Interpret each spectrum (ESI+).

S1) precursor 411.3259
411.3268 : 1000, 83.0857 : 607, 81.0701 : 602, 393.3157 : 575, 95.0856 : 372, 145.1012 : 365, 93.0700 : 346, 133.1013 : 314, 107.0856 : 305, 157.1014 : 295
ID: Ion formula C28H43O2+; adduct and structure open. Estimated probability 1.00. Eluted at 13.0 min.
Peak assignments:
m/z 411.3268 C28H43O2+ (precursor)
m/z 393.3157 C28H41O+ (H2O lost)
m/z 157.1014 C12H13+
m/z 145.1012 C11H13+
m/z 133.1013 C10H13+
m/z 107.0856 C8H11+
m/z 95.0856 C7H11+
m/z 93.0700 C7H9+
m/z 83.0857 C6H11+
m/z 81.0701 C6H9+

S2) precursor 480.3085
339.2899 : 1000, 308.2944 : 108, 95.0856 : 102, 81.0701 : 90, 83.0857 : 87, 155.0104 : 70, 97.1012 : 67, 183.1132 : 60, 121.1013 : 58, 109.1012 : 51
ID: [M+H]+ of LPE 18:1, C23H46NO7P (rule-based lipid annotation). Eluted at 13.0 min.
Peak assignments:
m/z 339.2899 C21H39O3+
m/z 308.2944 C20H38NO+
m/z 155.0104 C3H8O5P+
m/z 121.1013 C9H13+
m/z 109.1012 C8H13+
m/z 97.1012 C7H13+
m/z 95.0856 C7H11+
m/z 83.0857 C6H11+
m/z 81.0701 C6H9+

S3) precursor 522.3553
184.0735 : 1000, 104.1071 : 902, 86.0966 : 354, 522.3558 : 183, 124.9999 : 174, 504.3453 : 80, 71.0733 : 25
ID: Fragments are those of a lysophosphatidylcholine. Mass fits LPC 18:1, C26H52NO7P, as [M+H]+. Eluted at 13.0 min.
Peak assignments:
m/z 522.3558 C26H53NO7P+ (precursor)
m/z 504.3453 C26H51NO6P+ (H2O lost)
m/z 184.0735 C5H15NO4P+
m/z 124.9999 C2H6O4P+
m/z 104.1071 C5H14NO+
m/z 86.0966 C5H12N+

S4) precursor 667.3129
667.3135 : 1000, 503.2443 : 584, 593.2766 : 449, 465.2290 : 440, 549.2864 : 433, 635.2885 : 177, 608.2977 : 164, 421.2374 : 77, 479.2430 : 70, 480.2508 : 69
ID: Likely formula C38H42N4O7 ([M+H]+, ion C38H43N4O7+). Likely class: Tetrapyrroles and derivatives. Estimated probability 0.93. Eluted at 13.0 min.
Ranked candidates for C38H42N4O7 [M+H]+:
COC(=O)CCC1=C(C)c2cc3[nH]c(cc4nc(cc5[nH]c(cc1n2)c(C)c5CCC(=O)OC)C(CCC(=O)OC)=C4C)c(C)c3C(C)=O, p=27%
C=Cc1c2[nH]c(c1C)C=C1N=C(C(=C(O)C(=O)OC)C3=NC(=CC4=NC(=C2)C(C)=C4CC)C(C)=C3C(=O)OC)C(CCC(=O)OCC)C1C, p=13%
CCC1=C(C)C2=NC1=CC1=C(C)C3=C(O)C(C)(C(=O)OC)C(=C4NC(=CC5=NC(=C2)C(CC(=O)OC)=C5C)C(C)C4CCC(=O)OC)C3=N1, p=7%
C=Cc1c(C)c2cc3nc(c4c5nc(cc6[nH]c(cc1[nH]2)c(C)c6CC)C(C)=C5C(=O)OC4(O)C(=O)OCC)C(CCC(=O)OCC)C3C, p=4%
COC(=O)CCC1=C(C)C2=NC1=Cc1[nH]c(c(=C(C)O)c1C)=CC1=NC(=CC3=NC(=C2)C(C)=C3CCC(=O)OC)C(CCC(=O)OC)=C1C, p=4%
none of these, p=45%
Peak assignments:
m/z 667.3135 C38H43N4O7+ (precursor)
m/z 635.2885 C37H39N4O6+ (CH4O lost)
m/z 608.2977 C36H40N4O5+•
m/z 593.2766 C35H37N4O5+ (C3H6O2 lost)
m/z 480.2508 C27H34N3O5+

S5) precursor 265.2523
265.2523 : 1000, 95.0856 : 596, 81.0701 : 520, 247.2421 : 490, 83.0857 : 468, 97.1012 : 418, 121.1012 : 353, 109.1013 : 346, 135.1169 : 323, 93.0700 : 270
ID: Ion formula C18H33O+; adduct and structure open. Likely class: Fatty Acyls. Estimated probability 1.00. Eluted at 13.2 min.
Peak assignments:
m/z 265.2523 C18H33O+ (precursor)
m/z 247.2421 C18H31+ (H2O lost)
m/z 135.1169 C10H15+
m/z 121.1012 C9H13+
m/z 109.1013 C8H13+
m/z 97.1012 C7H13+
m/z 95.0856 C7H11+
m/z 93.0700 C7H9+
m/z 83.0857 C6H11+
m/z 81.0701 C6H9+

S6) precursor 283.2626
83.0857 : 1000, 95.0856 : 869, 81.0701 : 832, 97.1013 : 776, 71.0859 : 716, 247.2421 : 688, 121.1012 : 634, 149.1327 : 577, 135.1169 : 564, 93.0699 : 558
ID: Level 3: C18H34O2 | [M+H]+ | FA 18:1 or isomer. Eluted at 13.2 min.
Peak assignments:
m/z 247.2421 C18H31+ (2 H2O lost)
m/z 149.1327 C11H17+
m/z 135.1169 C10H15+
m/z 121.1012 C9H13+
m/z 97.1013 C7H13+
m/z 95.0856 C7H11+
m/z 93.0699 C7H9+
m/z 83.0857 C6H11+
m/z 81.0701 C6H9+
m/z 71.0859 C5H11+

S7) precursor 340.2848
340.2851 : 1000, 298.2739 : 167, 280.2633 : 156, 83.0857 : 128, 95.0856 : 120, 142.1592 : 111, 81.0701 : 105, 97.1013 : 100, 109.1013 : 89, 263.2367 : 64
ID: Ion formula C20H38NO3+; adduct and structure open. Estimated probability 1.00. Eluted at 13.4 min.
Peak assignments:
m/z 340.2851 C20H38NO3+ (precursor)
m/z 298.2739 C18H36NO2+ (C2H2O lost)
m/z 280.2633 C18H34NO+ (C2H4O2 lost)
m/z 263.2367 C18H31O+ (C2H7NO2 lost)
m/z 142.1592 C9H20N+
m/z 109.1013 C8H13+
m/z 97.1013 C7H13+
m/z 95.0856 C7H11+
m/z 83.0857 C6H11+
m/z 81.0701 C6H9+

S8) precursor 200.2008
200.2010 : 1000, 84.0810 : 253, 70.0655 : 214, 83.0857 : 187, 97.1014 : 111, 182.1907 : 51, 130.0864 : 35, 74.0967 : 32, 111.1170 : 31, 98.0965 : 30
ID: Likely formula C12H25NO ([M+H]+, ion C12H26NO+). Estimated probability 0.86. Eluted at 13.5 min.
Peak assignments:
m/z 200.2010 C12H26NO+ (precursor)
m/z 182.1907 C12H24N+ (H2O lost)
m/z 111.1170 C8H15+ (C4H11NO lost)
m/z 98.0965 C6H12N+
m/z 97.1014 C7H13+
m/z 84.0810 C5H10N+
m/z 83.0857 C6H11+
m/z 74.0967 C4H12N+
m/z 70.0655 C4H8N+

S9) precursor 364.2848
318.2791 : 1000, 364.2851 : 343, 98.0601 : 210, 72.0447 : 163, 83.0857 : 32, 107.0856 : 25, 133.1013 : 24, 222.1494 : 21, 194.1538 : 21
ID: Ion formula C22H38NO3+; adduct and structure open. Estimated probability 0.98. Eluted at 13.6 min.
Ranked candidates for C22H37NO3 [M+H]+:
2-(2-hydroxyethylamino)icosa-5,8,11,14-tetraenoic acid, CCCCCC=CCC=CCC=CCC=CCCC(NCCO)C(=O)O, p=15%
none of these, p=85%
Peak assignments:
m/z 364.2851 C22H38NO3+ (precursor)
m/z 318.2791 C21H36NO+ (CH2O2 lost)
m/z 98.0601 C5H8NO+
m/z 72.0447 C3H6NO+

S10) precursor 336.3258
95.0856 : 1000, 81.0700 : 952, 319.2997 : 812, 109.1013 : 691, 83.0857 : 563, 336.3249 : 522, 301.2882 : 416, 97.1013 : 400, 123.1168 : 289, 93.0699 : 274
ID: Likely formula C22H41NO ([M+H]+, ion C22H42NO+). Estimated probability 0.95. Eluted at 13.8 min.
Peak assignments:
m/z 336.3249 C22H42NO+ (precursor)
m/z 319.2997 C22H39O+ (NH3 lost)
m/z 301.2882 C22H37+ (H2O + NH3 lost)
m/z 123.1168 C9H15+
m/z 109.1013 C8H13+
m/z 97.1013 C7H13+
m/z 95.0856 C7H11+
m/z 93.0699 C7H9+
m/z 83.0857 C6H11+
m/z 81.0700 C6H9+

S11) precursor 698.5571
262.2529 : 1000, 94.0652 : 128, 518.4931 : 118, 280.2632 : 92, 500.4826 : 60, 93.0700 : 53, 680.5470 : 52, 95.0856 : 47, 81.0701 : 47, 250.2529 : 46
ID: Likely formula C40H75NO8 ([M+H]+, ion C40H76NO8+). Likely class: Sphingolipids. Estimated probability 0.99. Eluted at 13.8 min.
Peak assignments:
m/z 680.5470 C40H74NO7+ (H2O lost)
m/z 518.4931 C34H64NO2+
m/z 500.4826 C34H62NO+
m/z 280.2632 C18H34NO+
m/z 262.2529 C18H32N+
m/z 250.2529 C17H32N+
m/z 95.0856 C7H11+
m/z 94.0652 C6H8N+
m/z 93.0700 C7H9+
m/z 81.0701 C6H9+

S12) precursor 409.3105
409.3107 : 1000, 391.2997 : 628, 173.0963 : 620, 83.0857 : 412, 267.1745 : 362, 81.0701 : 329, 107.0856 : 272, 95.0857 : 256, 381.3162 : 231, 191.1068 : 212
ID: Ion formula C28H41O2+; adduct and structure open. Estimated probability 0.93. Eluted at 13.8 min.
Peak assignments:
m/z 409.3107 C28H41O2+ (precursor)
m/z 391.2997 C28H39O+ (H2O lost)
m/z 381.3162 C27H41O+ (CO lost)
m/z 267.1745 C19H23O+
m/z 191.1068 C12H15O2+
m/z 173.0963 C12H13O+
m/z 107.0856 C8H11+
m/z 95.0857 C7H11+
m/z 83.0857 C6H11+
m/z 81.0701 C6H9+

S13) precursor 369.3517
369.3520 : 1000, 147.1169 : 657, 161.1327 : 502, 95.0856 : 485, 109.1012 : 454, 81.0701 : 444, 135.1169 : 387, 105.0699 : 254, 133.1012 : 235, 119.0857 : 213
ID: Ion formula C27H45+; adduct and structure open. Likely class: Steroids and steroid derivatives. Estimated probability 1.00. Eluted at 13.8 min.
Peak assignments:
m/z 369.3520 C27H45+ (precursor)
m/z 161.1327 C12H17+
m/z 147.1169 C11H15+
m/z 135.1169 C10H15+
m/z 133.1012 C10H13+
m/z 119.0857 C9H11+
m/z 109.1012 C8H13+
m/z 105.0699 C8H9+
m/z 95.0856 C7H11+
m/z 81.0701 C6H9+

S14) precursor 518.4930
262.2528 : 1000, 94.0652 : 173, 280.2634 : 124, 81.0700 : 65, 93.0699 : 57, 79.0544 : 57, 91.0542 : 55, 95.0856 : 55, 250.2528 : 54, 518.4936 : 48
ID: Likely formula C34H65NO3 ([M+H-H2O]+, ion C34H64NO2+). Estimated probability 0.93. Eluted at 13.9 min.
Peak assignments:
m/z 518.4936 C34H64NO2+ (precursor)
m/z 280.2634 C18H34NO+
m/z 262.2528 C18H32N+
m/z 250.2528 C17H32N+
m/z 95.0856 C7H11+
m/z 94.0652 C6H8N+
m/z 93.0699 C7H9+
m/z 91.0542 C7H7+
m/z 81.0700 C6H9+
m/z 79.0544 C6H7+

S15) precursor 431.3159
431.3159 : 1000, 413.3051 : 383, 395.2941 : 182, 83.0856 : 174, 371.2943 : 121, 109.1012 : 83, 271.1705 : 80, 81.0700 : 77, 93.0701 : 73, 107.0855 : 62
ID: Ion formula C27H43O4+; adduct and structure open. Estimated probability 0.99. Eluted at 13.9 min.
Peak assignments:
m/z 431.3159 C27H43O4+ (precursor)
m/z 413.3051 C27H41O3+ (H2O lost)
m/z 395.2941 C27H39O2+ (2 H2O lost)
m/z 371.2943 C25H39O2+ (C2H4O2 lost)
m/z 109.1012 C8H13+
m/z 107.0855 C8H11+
m/z 93.0701 C7H9+
m/z 83.0856 C6H11+
m/z 81.0700 C6H9+

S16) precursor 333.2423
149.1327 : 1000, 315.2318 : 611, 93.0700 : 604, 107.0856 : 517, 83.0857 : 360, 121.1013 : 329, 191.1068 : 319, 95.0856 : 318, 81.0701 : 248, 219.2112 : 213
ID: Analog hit: FA 18:3;O | [M+H-H2O]+ | delta +56.0262 | +C3H4O. (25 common, 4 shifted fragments) Ion formula C21H33O3+. The scaffold is a hypothesis. Eluted at 13.9 min.
Peak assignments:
m/z 315.2318 C21H31O2+ (H2O lost)
m/z 149.1327 C11H17+
m/z 121.1013 C9H13+
m/z 107.0856 C8H11+
m/z 95.0856 C7H11+
m/z 93.0700 C7H9+
m/z 83.0857 C6H11+
m/z 81.0701 C6H9+

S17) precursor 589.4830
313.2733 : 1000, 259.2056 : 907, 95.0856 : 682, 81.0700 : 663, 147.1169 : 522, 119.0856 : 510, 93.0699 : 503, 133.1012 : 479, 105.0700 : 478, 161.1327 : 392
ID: Likely formula C37H64O5 ([M+H]+, ion C37H65O5+). Likely class: Glycerolipids. Estimated probability 0.91. Eluted at 14.1 min.
Peak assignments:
m/z 313.2733 C19H37O3+
m/z 259.2056 C18H27O+
m/z 161.1327 C12H17+
m/z 147.1169 C11H15+
m/z 133.1012 C10H13+
m/z 119.0856 C9H11+
m/z 105.0700 C8H9+
m/z 95.0856 C7H11+
m/z 93.0699 C7H9+
m/z 81.0700 C6H9+

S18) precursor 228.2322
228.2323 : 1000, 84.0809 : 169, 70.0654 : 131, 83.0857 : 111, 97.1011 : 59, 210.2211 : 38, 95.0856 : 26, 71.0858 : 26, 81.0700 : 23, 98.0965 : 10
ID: Likely formula C14H29NO ([M+H]+, ion C14H30NO+). Estimated probability 0.97. Eluted at 14.1 min.
Ranked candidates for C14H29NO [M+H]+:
N-tetradecylidenehydroxylamine, CCCCCCCCCCCCCC=NO, p=15%
none of these, p=85%
Peak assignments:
m/z 228.2323 C14H30NO+ (precursor)
m/z 210.2211 C14H28N+ (H2O lost)
m/z 98.0965 C6H12N+
m/z 97.1011 C7H13+
m/z 95.0856 C7H11+
m/z 84.0809 C5H10N+
m/z 83.0857 C6H11+
m/z 81.0700 C6H9+
m/z 71.0858 C5H11+
m/z 70.0654 C4H8N+

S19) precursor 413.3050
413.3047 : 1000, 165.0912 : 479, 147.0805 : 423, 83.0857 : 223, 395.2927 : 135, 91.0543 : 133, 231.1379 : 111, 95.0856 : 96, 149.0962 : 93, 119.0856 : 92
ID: Ion formula C27H41O3+; adduct and structure open. Estimated probability 0.99. Eluted at 14.2 min.
Peak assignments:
m/z 413.3047 C27H41O3+ (precursor)
m/z 231.1379 C15H19O2+
m/z 165.0912 C10H13O2+
m/z 149.0962 C10H13O+
m/z 147.0805 C10H11O+
m/z 119.0856 C9H11+
m/z 95.0856 C7H11+
m/z 91.0543 C7H7+
m/z 83.0857 C6H11+

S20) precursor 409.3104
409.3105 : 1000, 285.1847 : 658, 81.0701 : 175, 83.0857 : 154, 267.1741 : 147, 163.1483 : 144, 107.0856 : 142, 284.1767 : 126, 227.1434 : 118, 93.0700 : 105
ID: Ion formula C28H41O2+; adduct and structure open. Estimated probability 0.99. Eluted at 14.2 min.
Peak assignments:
m/z 409.3105 C28H41O2+ (precursor)
m/z 285.1847 C19H25O2+
m/z 284.1767 C19H24O2+•
m/z 267.1741 C19H23O+
m/z 227.1434 C16H19O+
m/z 163.1483 C12H19+
m/z 107.0856 C8H11+
m/z 93.0700 C7H9+
m/z 83.0857 C6H11+
m/z 81.0701 C6H9+

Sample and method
Sample origin: Penicillium
Instrument: Q Exactive
Sample: extract: methanol-water (1:1); method: Scherzo column, positive ESI, Q Exactive; material: fungal Mycelia; time: 1 week
Data set: Tomato Endophyte Positive Mode
MassIVE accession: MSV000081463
